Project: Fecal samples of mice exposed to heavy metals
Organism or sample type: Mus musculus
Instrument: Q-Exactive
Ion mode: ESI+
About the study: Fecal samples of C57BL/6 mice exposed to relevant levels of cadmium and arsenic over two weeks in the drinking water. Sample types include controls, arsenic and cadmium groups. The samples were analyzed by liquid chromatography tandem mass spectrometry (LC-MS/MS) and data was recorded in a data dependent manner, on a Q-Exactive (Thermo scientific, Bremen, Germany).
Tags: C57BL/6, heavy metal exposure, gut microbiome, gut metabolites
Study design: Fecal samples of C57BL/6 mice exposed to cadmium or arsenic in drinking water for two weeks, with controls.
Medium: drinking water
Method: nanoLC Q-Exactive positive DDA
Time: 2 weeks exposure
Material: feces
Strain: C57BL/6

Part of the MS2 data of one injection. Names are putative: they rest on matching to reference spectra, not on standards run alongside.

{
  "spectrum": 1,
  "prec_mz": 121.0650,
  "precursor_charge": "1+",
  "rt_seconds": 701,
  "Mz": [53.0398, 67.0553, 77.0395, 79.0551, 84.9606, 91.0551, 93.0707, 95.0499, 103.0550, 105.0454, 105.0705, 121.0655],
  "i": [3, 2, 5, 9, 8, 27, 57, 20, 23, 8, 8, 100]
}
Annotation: The ion is C8H9O+. Likely class: Benzene and substituted derivatives.
Peak assignments: m/z 53.0398 C4H5+ (loss of C4H4O) | m/z 67.0553 C5H7+ (loss of C3H2O) | m/z 77.0395 C6H5+ (loss of C2H4O) | m/z 79.0551 C6H7+ (loss of C2H2O) | m/z 91.0551 C7H7+ (loss of CH2O) | m/z 93.0707 C7H9+ (loss of CO) | m/z 95.0499 C6H7O+ (loss of C2H2) | m/z 103.0550 C8H7+ (loss of H2O) | m/z 121.0655 C8H9O+ (precursor)

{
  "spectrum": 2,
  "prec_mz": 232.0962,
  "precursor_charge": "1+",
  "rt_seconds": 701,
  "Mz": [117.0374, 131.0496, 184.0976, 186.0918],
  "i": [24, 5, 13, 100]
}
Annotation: The ion is C13H14NO3+. Likely class: Carboxylic acids and derivatives.
Ranked candidates for C13H13NO3 [M+H]+: 0.08 2-(furan-2-ylamino)-3-phenylpropanoic acid, O=C(O)C(Cc1ccccc1)Nc1ccco1 | 0.04 O=C(O)C(Cc1ccccc1)N1CC=CC1=O (in silico) | 0.88 not listed
Peak assignments: m/z 131.0496 C9H7O+ | m/z 186.0918 C12H12NO+ (loss of CH2O2)

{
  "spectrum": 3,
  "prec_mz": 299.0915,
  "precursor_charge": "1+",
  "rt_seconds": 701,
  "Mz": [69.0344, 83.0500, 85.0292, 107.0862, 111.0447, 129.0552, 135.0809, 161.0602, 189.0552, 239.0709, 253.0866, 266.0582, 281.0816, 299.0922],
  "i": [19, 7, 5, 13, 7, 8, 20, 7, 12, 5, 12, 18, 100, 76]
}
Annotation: Best ion formula, uncertain: C17H15O5+.
Peak assignments: m/z 69.0344 C4H5O+ | m/z 83.0500 C5H7O+ | m/z 85.0292 C4H5O2+ | m/z 111.0447 C6H7O2+ | m/z 129.0552 C6H9O3+ | m/z 135.0809 C9H11O+ | m/z 161.0602 C10H9O2+ | m/z 189.0552 C11H9O3+ | m/z 239.0709 C15H11O3+ (loss of C2H4O2) | m/z 253.0866 C16H13O3+ (loss of CH2O2) | m/z 266.0582 C16H10O4+• | m/z 281.0816 C17H13O4+ (loss of H2O) | m/z 299.0922 C17H15O5+ (precursor)

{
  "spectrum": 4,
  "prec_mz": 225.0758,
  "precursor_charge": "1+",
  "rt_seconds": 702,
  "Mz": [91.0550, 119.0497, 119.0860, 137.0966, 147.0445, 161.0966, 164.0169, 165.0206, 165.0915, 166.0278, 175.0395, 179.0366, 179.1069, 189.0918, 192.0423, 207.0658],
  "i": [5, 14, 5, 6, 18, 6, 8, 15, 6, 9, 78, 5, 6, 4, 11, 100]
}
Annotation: Level 3: C11H12O5 | [M+H]+ | Sinapic acid or isomer | COc1cc(C=CC(=O)O)cc(OC)c1O. Belongs to Phenylpropanoids and polyketides / Cinnamic acids and derivatives.
Peak assignments: m/z 91.0550 C7H7+ | m/z 119.0497 C8H7O+ | m/z 147.0445 C9H7O2+ (loss of C2H6O3) | m/z 175.0395 C10H7O3+ (loss of CH6O2) | m/z 192.0423 C10H8O4+• | m/z 207.0658 C11H11O4+ (loss of H2O)

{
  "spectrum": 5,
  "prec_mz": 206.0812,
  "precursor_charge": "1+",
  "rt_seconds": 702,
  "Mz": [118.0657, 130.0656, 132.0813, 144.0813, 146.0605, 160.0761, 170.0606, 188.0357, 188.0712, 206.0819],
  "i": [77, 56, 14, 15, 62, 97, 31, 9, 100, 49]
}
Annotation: Indolelactic acid, C11H11NO3, [M+H]+, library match (level 2). SMILES O=C(O)C(O)Cc1c[nH]c2ccccc12. Class: Indoles and derivatives.
Peak assignments: m/z 118.0657 C8H8N+ (loss of C3H4O3) | m/z 130.0656 C9H8N+ indolylmethyl (quinolinium) | m/z 132.0813 C9H10N+ (loss of C2H2O3) | m/z 144.0813 C10H10N+ (loss of CH2O3) | m/z 146.0605 C9H8NO+ (loss of C2H4O2) | m/z 160.0761 C10H10NO+ (loss of CH2O2) | m/z 170.0606 C11H8NO+ (loss of 2 H2O) | m/z 188.0712 C11H10NO2+ (loss of H2O) | m/z 206.0819 C11H12NO3+ (precursor)

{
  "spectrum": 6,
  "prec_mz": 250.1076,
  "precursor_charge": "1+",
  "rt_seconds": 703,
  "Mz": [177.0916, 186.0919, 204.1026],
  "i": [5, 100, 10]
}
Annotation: Best ion formula, uncertain: C13H16NO4+.
Peak assignments: m/z 177.0916 C11H13O2+ (loss of C2H3NO2) | m/z 186.0919 C12H12NO+ (loss of CH2O2 + H2O) | m/z 204.1026 C12H14NO2+ (loss of CH2O2)

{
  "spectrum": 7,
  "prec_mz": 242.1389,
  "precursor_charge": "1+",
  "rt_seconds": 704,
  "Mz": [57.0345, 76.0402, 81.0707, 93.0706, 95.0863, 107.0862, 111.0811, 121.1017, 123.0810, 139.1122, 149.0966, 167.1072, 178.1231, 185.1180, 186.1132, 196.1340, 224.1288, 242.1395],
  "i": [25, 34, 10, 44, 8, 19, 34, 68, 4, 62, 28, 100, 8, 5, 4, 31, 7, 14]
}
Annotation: The ion is C12H20NO4+. Likely class: Carboxylic acids and derivatives.
Peak assignments: m/z 57.0345 C3H5O+ | m/z 76.0402 C2H6NO2+ | m/z 81.0707 C6H9+ | m/z 93.0706 C7H9+ | m/z 95.0863 C7H11+ | m/z 107.0862 C8H11+ | m/z 111.0811 C7H11O+ | m/z 121.1017 C9H13+ | m/z 123.0810 C8H11O+ | m/z 139.1122 C9H15O+ | m/z 149.0966 C10H13O+ (loss of C2H7NO3) | m/z 167.1072 C10H15O2+ (loss of C2H5NO2) | m/z 178.1231 C11H16NO+ (loss of CH2O2 + H2O) | m/z 185.1180 C10H17O3+ (loss of C2H3NO) | m/z 186.1132 C9H16NO3+ (loss of C3H4O) | m/z 196.1340 C11H18NO2+ (loss of CH2O2) | m/z 224.1288 C12H18NO3+ (loss of H2O) | m/z 242.1395 C12H20NO4+ (precursor)

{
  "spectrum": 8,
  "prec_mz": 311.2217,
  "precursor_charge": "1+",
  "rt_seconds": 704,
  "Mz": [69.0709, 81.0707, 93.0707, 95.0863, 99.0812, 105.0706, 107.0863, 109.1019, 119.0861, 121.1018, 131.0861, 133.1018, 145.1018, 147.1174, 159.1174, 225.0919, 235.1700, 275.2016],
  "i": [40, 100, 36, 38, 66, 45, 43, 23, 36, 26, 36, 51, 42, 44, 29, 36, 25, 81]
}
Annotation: The ion is C18H31O4+. Likely class: Fatty Acyls.
Peak assignments: m/z 69.0709 C5H9+ | m/z 81.0707 C6H9+ | m/z 93.0707 C7H9+ | m/z 95.0863 C7H11+ | m/z 99.0812 C6H11O+ | m/z 105.0706 C8H9+ | m/z 107.0863 C8H11+ | m/z 109.1019 C8H13+ | m/z 119.0861 C9H11+ | m/z 121.1018 C9H13+ | m/z 131.0861 C10H11+ | m/z 133.1018 C10H13+ | m/z 145.1018 C11H13+ | m/z 147.1174 C11H15+ | m/z 159.1174 C12H15+ | m/z 235.1700 C15H23O2+ (loss of C3H8O2) | m/z 275.2016 C18H27O2+ (loss of 2 H2O)

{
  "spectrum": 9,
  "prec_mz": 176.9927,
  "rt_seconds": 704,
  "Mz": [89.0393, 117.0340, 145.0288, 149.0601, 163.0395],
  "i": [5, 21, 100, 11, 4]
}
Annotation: No annotation.

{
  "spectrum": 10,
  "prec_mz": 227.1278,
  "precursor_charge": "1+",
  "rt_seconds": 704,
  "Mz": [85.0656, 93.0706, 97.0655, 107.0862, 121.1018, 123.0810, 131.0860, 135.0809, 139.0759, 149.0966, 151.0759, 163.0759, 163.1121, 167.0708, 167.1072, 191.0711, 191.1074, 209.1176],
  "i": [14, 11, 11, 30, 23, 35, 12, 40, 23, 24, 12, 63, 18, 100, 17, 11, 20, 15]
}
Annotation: The ion is C12H19O4+.
Peak assignments: m/z 85.0656 C5H9O+ | m/z 93.0706 C7H9+ | m/z 97.0655 C6H9O+ | m/z 107.0862 C8H11+ | m/z 121.1018 C9H13+ | m/z 123.0810 C8H11O+ | m/z 131.0860 C10H11+ (loss of C2H8O4) | m/z 135.0809 C9H11O+ (loss of C3H8O3) | m/z 139.0759 C8H11O2+ (loss of C4H8O2) | m/z 149.0966 C10H13O+ (loss of C2H6O3) | m/z 151.0759 C9H11O2+ (loss of C3H8O2) | m/z 163.0759 C10H11O2+ (loss of C2H8O2) | m/z 163.1121 C11H15O+ (loss of CH2O2 + H2O) | m/z 167.0708 C9H11O3+ (loss of C3H8O) | m/z 167.1072 C10H15O2+ (loss of C2H4O2) | m/z 191.1074 C12H15O2+ (loss of 2 H2O) | m/z 209.1176 C12H17O3+ (loss of H2O)

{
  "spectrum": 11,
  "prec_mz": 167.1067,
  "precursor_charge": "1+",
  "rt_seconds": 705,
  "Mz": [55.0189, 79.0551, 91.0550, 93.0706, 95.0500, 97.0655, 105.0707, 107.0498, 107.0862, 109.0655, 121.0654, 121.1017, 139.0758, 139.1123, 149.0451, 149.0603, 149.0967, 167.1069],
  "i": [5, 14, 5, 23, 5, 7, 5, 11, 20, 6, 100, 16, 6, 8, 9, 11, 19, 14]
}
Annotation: The ion is C10H15O2+.
Peak assignments: m/z 55.0189 C3H3O+ | m/z 79.0551 C6H7+ (loss of C4H8O2) | m/z 91.0550 C7H7+ (loss of C3H8O2) | m/z 93.0706 C7H9+ (loss of C3H6O2) | m/z 95.0500 C6H7O+ (loss of C4H8O) | m/z 97.0655 C6H9O+ (loss of C4H6O) | m/z 105.0707 C8H9+ (loss of C2H6O2) | m/z 107.0498 C7H7O+ (loss of C3H8O) | m/z 107.0862 C8H11+ (loss of C2H4O2) | m/z 109.0655 C7H9O+ (loss of C3H6O) | m/z 121.0654 C8H9O+ (loss of C2H6O) | m/z 121.1017 C9H13+ (loss of CH2O2) | m/z 139.0758 C8H11O2+ (loss of C2H4) | m/z 139.1123 C9H15O+ (loss of CO) | m/z 149.0967 C10H13O+ (loss of H2O) | m/z 167.1069 C10H15O2+ (precursor)

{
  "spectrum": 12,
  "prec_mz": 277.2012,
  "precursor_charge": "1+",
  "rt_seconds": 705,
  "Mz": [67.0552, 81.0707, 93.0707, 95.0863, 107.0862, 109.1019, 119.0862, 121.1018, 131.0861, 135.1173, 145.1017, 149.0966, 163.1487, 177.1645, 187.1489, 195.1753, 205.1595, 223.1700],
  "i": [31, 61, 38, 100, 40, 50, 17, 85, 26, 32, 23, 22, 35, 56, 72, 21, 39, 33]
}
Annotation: Likely formula C14H28O5 ([M+H]+, ion C14H29O5+).
Peak assignments: m/z 67.0552 C5H7+ | m/z 81.0707 C6H9+ | m/z 93.0707 C7H9+ | m/z 95.0863 C7H11+ | m/z 107.0862 C8H11+ | m/z 109.1019 C8H13+ | m/z 119.0862 C9H11+ | m/z 121.1018 C9H13+ | m/z 131.0861 C10H11+ | m/z 135.1173 C10H15+ | m/z 145.1017 C11H13+ | m/z 149.0966 C10H13O+ | m/z 163.1487 C12H19+ | m/z 177.1645 C13H21+ | m/z 187.1489 C14H19+ (loss of H10O5) | m/z 195.1753 C13H23O+ (loss of CH6O4) | m/z 205.1595 C14H21O+ (loss of H8O4) | m/z 223.1700 C14H23O2+ (loss of 3 H2O)

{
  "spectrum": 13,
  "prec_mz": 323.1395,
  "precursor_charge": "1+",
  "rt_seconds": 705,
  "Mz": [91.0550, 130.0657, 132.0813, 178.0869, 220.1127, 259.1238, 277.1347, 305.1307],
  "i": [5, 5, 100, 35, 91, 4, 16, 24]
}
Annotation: Likely formula C19H18N2O3 ([M+H]+, ion C19H19N2O3+).
Ranked candidates for C19H18N2O3 [M+H]+: 0.19 O=C(CNC(Cc1ccccc1)C(=O)O)c1c[nH]c2ccccc12 (in silico) | 0.81 not listed
Peak assignments: m/z 91.0550 C7H7+ | m/z 130.0657 C9H8N+ | m/z 132.0813 C9H10N+ | m/z 178.0869 C10H12NO2+ | m/z 220.1127 C16H14N+ | m/z 259.1238 C18H15N2+ (loss of CH2O2 + H2O) | m/z 277.1347 C18H17N2O+ (loss of CH2O2) | m/z 305.1307 C19H17N2O2+ (loss of H2O)

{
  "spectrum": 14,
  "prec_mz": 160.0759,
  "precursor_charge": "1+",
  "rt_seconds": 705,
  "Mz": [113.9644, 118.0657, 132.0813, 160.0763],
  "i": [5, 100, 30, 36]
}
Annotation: The ion is C10H10NO+. Likely class: Indoles and derivatives. May be an in-source fragment.
Peak assignments: m/z 118.0657 C8H8N+ (loss of C2H2O) | m/z 132.0813 C9H10N+ (loss of CO) | m/z 160.0763 C10H10NO+ (precursor)

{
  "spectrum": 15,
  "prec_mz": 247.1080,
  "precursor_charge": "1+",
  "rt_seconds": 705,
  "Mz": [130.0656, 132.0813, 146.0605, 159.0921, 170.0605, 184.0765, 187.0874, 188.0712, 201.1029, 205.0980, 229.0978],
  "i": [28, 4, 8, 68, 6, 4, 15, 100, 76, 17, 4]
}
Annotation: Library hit: N-Acetyltryptophan; C13H14N2O3; [M+H]+; CC(=O)NC(Cc1c[nH]c2ccccc12)C(=O)O. Stereochemistry is not determined. Belongs to Organic acids and derivatives > Carboxylic acids and derivatives.
Peak assignments: m/z 130.0656 C9H8N+ indolylmethyl (quinolinium) | m/z 132.0813 C9H10N+ | m/z 146.0605 C9H8NO+ | m/z 159.0921 C10H11N2+ tryptophan immonium | m/z 170.0605 C11H8NO+ (loss of C2H7NO2) | m/z 184.0765 C12H10NO+ (loss of CH5NO2) | m/z 187.0874 C11H11N2O+ (loss of C2H4O2) | m/z 188.0712 C11H10NO2+ (loss of C2H5NO) | m/z 201.1029 C12H13N2O+ (loss of CH2O2) | m/z 205.0980 C11H13N2O2+ (loss of C2H2O) | m/z 229.0978 C13H13N2O2+ (loss of H2O)

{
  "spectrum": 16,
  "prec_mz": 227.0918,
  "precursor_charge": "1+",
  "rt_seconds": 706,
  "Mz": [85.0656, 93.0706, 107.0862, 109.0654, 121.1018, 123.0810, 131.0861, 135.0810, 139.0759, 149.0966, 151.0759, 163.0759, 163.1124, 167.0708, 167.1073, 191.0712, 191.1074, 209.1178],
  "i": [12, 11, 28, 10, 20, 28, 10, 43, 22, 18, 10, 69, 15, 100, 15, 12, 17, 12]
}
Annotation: Likely formula C11H14O5 ([M+H]+, ion C11H15O5+).
Ranked candidates for C11H14O5 [M+H]+: 0.28 O=C1CC2CCCC3CC4OOC23C(O1)O4 | 0.04 3-(3-methylfuran-2,5-diyl)-dipropionic acid, Cc1cc(CCC(=O)O)oc1CCC(=O)O | 0.68 not listed
Peak assignments: m/z 85.0656 C5H9O+ | m/z 93.0706 C7H9+ | m/z 107.0862 C8H11+ | m/z 109.0654 C7H9O+ | m/z 121.1018 C9H13+ | m/z 123.0810 C8H11O+ | m/z 131.0861 C10H11+ (loss of CH4O5) | m/z 135.0810 C9H11O+ (loss of C2H4O4) | m/z 139.0759 C8H11O2+ (loss of C3H4O3) | m/z 149.0966 C10H13O+ (loss of CH2O4) | m/z 151.0759 C9H11O2+ (loss of C2H4O3) | m/z 163.0759 C10H11O2+ (loss of CH2O2 + H2O) | m/z 167.0708 C9H11O3+ (loss of C2H4O2) | m/z 191.0712 C11H11O3+ (loss of 2 H2O)

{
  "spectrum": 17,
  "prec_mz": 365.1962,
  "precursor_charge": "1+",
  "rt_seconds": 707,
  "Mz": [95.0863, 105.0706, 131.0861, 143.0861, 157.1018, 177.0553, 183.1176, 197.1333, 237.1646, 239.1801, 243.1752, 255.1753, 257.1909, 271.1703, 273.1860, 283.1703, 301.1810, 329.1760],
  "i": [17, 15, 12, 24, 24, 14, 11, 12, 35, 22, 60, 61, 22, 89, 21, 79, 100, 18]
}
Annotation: Likely formula C20H28O6 ([M+H]+, ion C20H29O6+).
Ranked candidates for C20H28O6 [M+H]+: 0.14 gibberellin A44 diacid, C=C1CC23CC1(O)CCC2C1(CO)CCCC(C)(C(=O)O)C1C3C(=O)O | 0.86 not listed
Peak assignments: m/z 95.0863 C7H11+ | m/z 105.0706 C8H9+ | m/z 131.0861 C10H11+ | m/z 143.0861 C11H11+ | m/z 157.1018 C12H13+ | m/z 177.0553 C10H9O3+ | m/z 183.1176 C14H15+ | m/z 197.1333 C15H17+ | m/z 237.1646 C18H21+ | m/z 239.1801 C18H23+ | m/z 243.1752 C17H23O+ | m/z 255.1753 C18H23O+ | m/z 257.1909 C18H25O+ | m/z 271.1703 C18H23O2+ (loss of C2H6O4) | m/z 273.1860 C18H25O2+ (loss of C2H4O4) | m/z 283.1703 C19H23O2+ (loss of CH6O4) | m/z 301.1810 C19H25O3+ (loss of CH2O2 + H2O) | m/z 329.1760 C20H25O4+ (loss of 2 H2O)

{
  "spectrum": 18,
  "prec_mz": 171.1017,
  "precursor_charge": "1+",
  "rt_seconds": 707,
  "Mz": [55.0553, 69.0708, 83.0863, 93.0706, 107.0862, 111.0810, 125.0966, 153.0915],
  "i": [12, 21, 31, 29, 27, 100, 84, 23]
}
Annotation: The ion is C9H15O3+.
Peak assignments: m/z 55.0553 C4H7+ | m/z 69.0708 C5H9+ | m/z 83.0863 C6H11+ (loss of C3H4O3) | m/z 93.0706 C7H9+ (loss of C2H6O3) | m/z 107.0862 C8H11+ (loss of CH2O2 + H2O) | m/z 111.0810 C7H11O+ (loss of C2H4O2) | m/z 125.0966 C8H13O+ (loss of CH2O2) | m/z 153.0915 C9H13O2+ (loss of H2O)

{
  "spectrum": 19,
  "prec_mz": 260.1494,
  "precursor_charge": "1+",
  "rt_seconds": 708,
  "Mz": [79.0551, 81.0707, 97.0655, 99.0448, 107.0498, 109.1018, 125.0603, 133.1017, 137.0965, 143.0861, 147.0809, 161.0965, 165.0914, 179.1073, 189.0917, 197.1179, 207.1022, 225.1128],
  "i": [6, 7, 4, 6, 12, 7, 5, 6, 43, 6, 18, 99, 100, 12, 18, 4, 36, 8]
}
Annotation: Likely formula C12H18O5 ([M+NH4]+, ion C12H22NO5+).
Peak assignments: m/z 79.0551 C6H7+ | m/z 81.0707 C6H9+ | m/z 97.0655 C6H9O+ | m/z 99.0448 C5H7O2+ | m/z 107.0498 C7H7O+ | m/z 109.1018 C8H13+ | m/z 125.0603 C7H9O2+ | m/z 133.1017 C10H13+ | m/z 137.0965 C9H13O+ | m/z 143.0861 C11H11+ | m/z 147.0809 C10H11O+ | m/z 161.0965 C11H13O+ (loss of CH9NO4) | m/z 165.0914 C10H13O2+ (loss of C2H9NO3) | m/z 179.1073 C11H15O2+ (loss of CH7NO3) | m/z 189.0917 C12H13O2+ (loss of H9NO3) | m/z 197.1179 C11H17O3+ (loss of CH5NO2) | m/z 207.1022 C12H15O3+ (loss of 2 H2O + NH3) | m/z 225.1128 C12H17O4+ (loss of H2O + NH3)

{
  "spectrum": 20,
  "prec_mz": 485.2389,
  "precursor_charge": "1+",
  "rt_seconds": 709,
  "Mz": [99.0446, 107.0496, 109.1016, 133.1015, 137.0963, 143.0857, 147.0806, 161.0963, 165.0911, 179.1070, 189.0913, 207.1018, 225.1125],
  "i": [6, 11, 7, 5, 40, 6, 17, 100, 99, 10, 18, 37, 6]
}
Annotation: The ion is C24H37O10+.
Peak assignments: m/z 99.0446 C5H7O2+ | m/z 107.0496 C7H7O+ | m/z 109.1016 C8H13+ | m/z 133.1015 C10H13+ | m/z 137.0963 C9H13O+ | m/z 143.0857 C11H11+ | m/z 147.0806 C10H11O+ | m/z 161.0963 C11H13O+ | m/z 165.0911 C10H13O2+ | m/z 179.1070 C11H15O2+ | m/z 189.0913 C12H13O2+ | m/z 207.1018 C12H15O3+ | m/z 225.1125 C12H17O4+

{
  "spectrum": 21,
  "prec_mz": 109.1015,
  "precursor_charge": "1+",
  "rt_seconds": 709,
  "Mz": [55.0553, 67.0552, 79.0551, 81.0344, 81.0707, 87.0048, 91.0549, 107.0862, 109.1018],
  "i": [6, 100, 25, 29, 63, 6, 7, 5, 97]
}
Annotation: The ion is C8H13+.
Peak assignments: m/z 55.0553 C4H7+ (loss of C4H6) | m/z 67.0552 C5H7+ (loss of C3H6) | m/z 79.0551 C6H7+ (loss of C2H6) | m/z 81.0707 C6H9+ (loss of C2H4) | m/z 109.1018 C8H13+ (precursor)

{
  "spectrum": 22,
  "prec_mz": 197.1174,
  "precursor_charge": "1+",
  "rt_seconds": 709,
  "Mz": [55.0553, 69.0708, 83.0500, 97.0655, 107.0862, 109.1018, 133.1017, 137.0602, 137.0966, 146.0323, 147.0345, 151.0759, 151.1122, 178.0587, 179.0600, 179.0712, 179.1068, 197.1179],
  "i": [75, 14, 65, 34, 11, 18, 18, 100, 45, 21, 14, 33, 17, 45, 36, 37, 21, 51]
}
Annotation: Best ion formula, uncertain: C11H17O3+.
Peak assignments: m/z 55.0553 C4H7+ | m/z 69.0708 C5H9+ | m/z 83.0500 C5H7O+ | m/z 97.0655 C6H9O+ | m/z 107.0862 C8H11+ (loss of C3H6O3) | m/z 109.1018 C8H13+ (loss of C3H4O3) | m/z 133.1017 C10H13+ (loss of CH2O2 + H2O) | m/z 137.0602 C8H9O2+ (loss of C3H8O) | m/z 137.0966 C9H13O+ (loss of C2H4O2) | m/z 151.0759 C9H11O2+ (loss of C2H6O) | m/z 151.1122 C10H15O+ (loss of CH2O2) | m/z 179.1068 C11H15O2+ (loss of H2O) | m/z 197.1179 C11H17O3+ (precursor)

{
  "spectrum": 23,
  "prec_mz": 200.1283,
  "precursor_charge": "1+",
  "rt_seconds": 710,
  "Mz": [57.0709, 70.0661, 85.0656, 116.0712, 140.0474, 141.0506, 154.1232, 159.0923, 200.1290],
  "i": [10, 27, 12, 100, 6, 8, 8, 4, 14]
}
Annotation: Likely formula C10H17NO3 ([M+H]+, ion C10H18NO3+). Likely class: Carboxylic acids and derivatives.
Ranked candidates for C10H17NO3 [M+H]+: 0.07 1-(3-methylbutanoyl)pyrrolidine-2-carboxylic acid, CC(C)CC(=O)N1CCCC1C(=O)O | 0.04 1-pentanoylpyrrolidine-2-carboxylic acid, CCCCC(=O)N1CCCC1C(=O)O (in silico) | 0.89 not listed
Peak assignments: m/z 57.0709 C4H9+ | m/z 70.0661 C4H8N+ | m/z 85.0656 C5H9O+ | m/z 116.0712 C5H10NO2+ (loss of C5H8O) | m/z 154.1232 C9H16NO+ (loss of CH2O2) | m/z 200.1290 C10H18NO3+ (precursor)

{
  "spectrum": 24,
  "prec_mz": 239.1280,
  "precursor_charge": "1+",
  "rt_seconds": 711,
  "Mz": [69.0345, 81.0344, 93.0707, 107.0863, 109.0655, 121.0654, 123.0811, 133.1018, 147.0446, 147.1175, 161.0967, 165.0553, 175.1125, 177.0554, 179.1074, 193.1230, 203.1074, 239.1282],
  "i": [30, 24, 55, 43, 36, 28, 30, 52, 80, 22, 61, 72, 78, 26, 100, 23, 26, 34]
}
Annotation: Likely formula C13H18O4 ([M+H]+, ion C13H19O4+).
Peak assignments: m/z 69.0345 C4H5O+ | m/z 81.0344 C5H5O+ | m/z 93.0707 C7H9+ | m/z 107.0863 C8H11+ | m/z 109.0655 C7H9O+ | m/z 121.0654 C8H9O+ | m/z 123.0811 C8H11O+ | m/z 133.1018 C10H13+ | m/z 147.1175 C11H15+ (loss of C2H4O4) | m/z 161.0967 C11H13O+ (loss of C2H6O3) | m/z 165.0553 C9H9O3+ (loss of C4H10O) | m/z 175.1125 C12H15O+ (loss of CH2O2 + H2O) | m/z 177.0554 C10H9O3+ (loss of C3H10O) | m/z 179.1074 C11H15O2+ (loss of C2H4O2) | m/z 193.1230 C12H17O2+ (loss of CH2O2) | m/z 203.1074 C13H15O2+ (loss of 2 H2O) | m/z 239.1282 C13H19O4+ (precursor)

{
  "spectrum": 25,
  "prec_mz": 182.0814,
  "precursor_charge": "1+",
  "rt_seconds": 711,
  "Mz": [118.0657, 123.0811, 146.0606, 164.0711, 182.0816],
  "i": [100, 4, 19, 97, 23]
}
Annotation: Likely formula C9H11NO3 ([M+H]+, ion C9H12NO3+).
Ranked candidates for C9H11NO3 [M+H]+: 0.13 Threo-3-Phenylserine, NC(C(=O)O)C(O)c1ccccc1 | 0.87 not listed
Peak assignments: m/z 118.0657 C8H8N+ (loss of CH2O2 + H2O) | m/z 123.0811 C8H11O+ (loss of CHNO2) | m/z 146.0606 C9H8NO+ (loss of 2 H2O) | m/z 164.0711 C9H10NO2+ (loss of H2O) | m/z 182.0816 C9H12NO3+ (precursor)

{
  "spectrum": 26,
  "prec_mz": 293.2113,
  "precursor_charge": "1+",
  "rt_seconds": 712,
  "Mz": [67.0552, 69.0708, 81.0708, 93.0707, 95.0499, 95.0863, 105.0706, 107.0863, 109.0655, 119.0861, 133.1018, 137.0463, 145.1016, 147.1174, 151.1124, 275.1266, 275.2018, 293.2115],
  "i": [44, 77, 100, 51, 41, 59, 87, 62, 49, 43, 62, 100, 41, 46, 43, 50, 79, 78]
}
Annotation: The ion is C18H29O3+. Likely class: Fatty Acyls.
Peak assignments: m/z 67.0552 C5H7+ | m/z 69.0708 C5H9+ | m/z 81.0708 C6H9+ | m/z 93.0707 C7H9+ | m/z 95.0499 C6H7O+ | m/z 95.0863 C7H11+ | m/z 105.0706 C8H9+ | m/z 107.0863 C8H11+ | m/z 109.0655 C7H9O+ | m/z 119.0861 C9H11+ | m/z 133.1018 C10H13+ | m/z 145.1016 C11H13+ | m/z 147.1174 C11H15+ | m/z 151.1124 C10H15O+ | m/z 275.2018 C18H27O2+ (loss of H2O) | m/z 293.2115 C18H29O3+ (precursor)

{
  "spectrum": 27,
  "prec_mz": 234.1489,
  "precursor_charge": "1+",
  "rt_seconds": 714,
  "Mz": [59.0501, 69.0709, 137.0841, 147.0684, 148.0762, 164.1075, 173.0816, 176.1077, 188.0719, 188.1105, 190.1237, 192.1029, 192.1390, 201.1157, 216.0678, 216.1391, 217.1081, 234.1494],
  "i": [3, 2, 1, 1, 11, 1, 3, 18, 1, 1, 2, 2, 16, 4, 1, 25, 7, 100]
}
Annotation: The ion is C14H20NO2+.
Peak assignments: m/z 59.0501 C3H7O+ | m/z 69.0709 C5H9+ | m/z 148.0762 C9H10NO+ (loss of C5H10O) | m/z 164.1075 C10H14NO+ (loss of C4H6O) | m/z 176.1077 C11H14NO+ (loss of C3H6O) | m/z 190.1237 C12H16NO+ (loss of C2H4O) | m/z 192.1029 C11H14NO2+ (loss of C3H6) | m/z 192.1390 C12H18NO+ (loss of C2H2O) | m/z 201.1157 C13H15NO+• | m/z 216.1391 C14H18NO+ (loss of H2O) | m/z 234.1494 C14H20NO2+ (precursor)

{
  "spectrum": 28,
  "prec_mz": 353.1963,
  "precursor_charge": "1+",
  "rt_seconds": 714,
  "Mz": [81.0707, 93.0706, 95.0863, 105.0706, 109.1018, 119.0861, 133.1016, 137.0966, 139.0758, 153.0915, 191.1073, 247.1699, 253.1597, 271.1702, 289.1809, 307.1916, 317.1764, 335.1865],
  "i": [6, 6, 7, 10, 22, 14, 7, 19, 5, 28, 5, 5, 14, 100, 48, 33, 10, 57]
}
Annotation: The ion is C19H29O6+.
Peak assignments: m/z 81.0707 C6H9+ | m/z 93.0706 C7H9+ | m/z 95.0863 C7H11+ | m/z 105.0706 C8H9+ | m/z 109.1018 C8H13+ | m/z 119.0861 C9H11+ | m/z 133.1016 C10H13+ | m/z 137.0966 C9H13O+ | m/z 139.0758 C8H11O2+ | m/z 153.0915 C9H13O2+ | m/z 191.1073 C12H15O2+ | m/z 247.1699 C16H23O2+ | m/z 253.1597 C18H21O+ | m/z 271.1702 C18H23O2+ (loss of CH6O4) | m/z 289.1809 C18H25O3+ (loss of CH2O2 + H2O) | m/z 307.1916 C18H27O4+ (loss of CH2O2) | m/z 317.1764 C19H25O4+ (loss of 2 H2O) | m/z 335.1865 C19H27O5+ (loss of H2O)

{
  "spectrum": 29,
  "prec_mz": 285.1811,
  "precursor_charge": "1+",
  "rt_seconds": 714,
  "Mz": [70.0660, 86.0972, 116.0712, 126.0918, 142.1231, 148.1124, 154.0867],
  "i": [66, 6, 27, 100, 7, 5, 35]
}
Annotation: Likely formula C14H24N2O4 ([M+H]+, ion C14H25N2O4+). Likely class: Carboxylic acids and derivatives.
Ranked candidates for C14H24N2O4 [M+H]+: 0.09 CCC(=O)NC(C(=O)N1CCCC1C(=O)O)C(C)CC (in silico) | 0.04 CCC(=O)NC(CC(C)C)C(=O)N1CCCC1C(=O)O (in silico) | 0.87 not listed
Peak assignments: m/z 70.0660 C4H8N+ | m/z 86.0972 C5H12N+ | m/z 116.0712 C5H10NO2+ | m/z 126.0918 C7H12NO+ | m/z 142.1231 C8H16NO+ | m/z 148.1124 C10H14N+ | m/z 154.0867 C8H12NO2+
